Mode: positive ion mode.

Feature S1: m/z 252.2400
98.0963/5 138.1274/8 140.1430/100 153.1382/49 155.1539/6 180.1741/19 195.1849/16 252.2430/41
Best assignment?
Likely formula C15H29N3 ([M+H]+, ion C15H30N3+). Confidence 0.98. Eluted at 4101 s.
Peaks:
252.2430 C15H30N3+ (precursor)
195.1849 C12H23N2+ (C3H7N lost)
180.1741 C12H22N+ (C3H8N2 lost)
155.1539 C9H19N2+ (C6H11N lost)
153.1382 C9H17N2+ (C6H13N lost)
140.1430 C9H18N+ (C6H12N2 lost)
138.1274 C9H16N+ (C6H14N2 lost)
98.0963 C6H12N+ (C9H18N2 lost)

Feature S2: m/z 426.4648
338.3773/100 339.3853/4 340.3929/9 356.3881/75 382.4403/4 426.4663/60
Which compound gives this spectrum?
The ion is C28H60NO+. Likely class: Organonitrogen compounds. Confidence 0.98. Eluted at 4111 s.
Peaks:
426.4663 C28H60NO+ (precursor)
356.3881 C23H50NO+ (C5H10 lost)
340.3929 C23H50N+ (C5H10O lost)
338.3773 C23H48N+ (C5H12O lost)

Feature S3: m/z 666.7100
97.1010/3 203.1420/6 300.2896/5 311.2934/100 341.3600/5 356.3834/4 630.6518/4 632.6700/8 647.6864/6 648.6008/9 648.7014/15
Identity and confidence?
Ion formula probably C44H92NO2+. Confidence 0.67. Eluted at 4118 s.
Peaks:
648.7014 C44H90NO+ (H2O lost)
632.6700 C43H86NO+ (CH6O lost)
311.2934 C20H39O2+
300.2896 C18H38NO2+

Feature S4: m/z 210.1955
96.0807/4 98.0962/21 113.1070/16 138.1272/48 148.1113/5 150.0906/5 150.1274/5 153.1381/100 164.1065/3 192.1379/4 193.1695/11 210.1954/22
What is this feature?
Likely formula C12H23N3 ([M+H]+, ion C12H24N3+). Confidence 0.85. Eluted at 4133 s.
Peaks:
210.1954 C12H24N3+ (precursor)
193.1695 C12H21N2+ (NH3 lost)
153.1381 C9H17N2+ (C3H7N lost)
150.1274 C10H16N+ (C2H8N2 lost)
138.1272 C9H16N+ (C3H8N2 lost)
113.1070 C6H13N2+ (C6H11N lost)
98.0962 C6H12N+ (C6H12N2 lost)
96.0807 C6H10N+ (C6H14N2 lost)

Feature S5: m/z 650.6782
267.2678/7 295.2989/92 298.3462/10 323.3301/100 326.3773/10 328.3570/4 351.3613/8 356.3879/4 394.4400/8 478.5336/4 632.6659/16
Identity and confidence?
Ion formula probably C43H88NO2+. Confidence 0.68. Eluted at 4134 s.
Peaks:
632.6659 C43H86NO+ (H2O lost)
394.4400 C27H56N+
356.3879 C23H50NO+
351.3613 C24H47O+
328.3570 C21H46NO+
326.3773 C22H48N+
323.3301 C22H43O+
298.3462 C20H44N+
295.2989 C20H39O+
267.2678 C18H35O+

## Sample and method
Organism or sample type: Homo sapiens
MS platform: LTQ Orbitrap Velos
Method: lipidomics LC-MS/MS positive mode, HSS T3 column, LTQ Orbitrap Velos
Time: 48 h
Treatment: mock infection
Material: primary human airway epithelial cells
Study: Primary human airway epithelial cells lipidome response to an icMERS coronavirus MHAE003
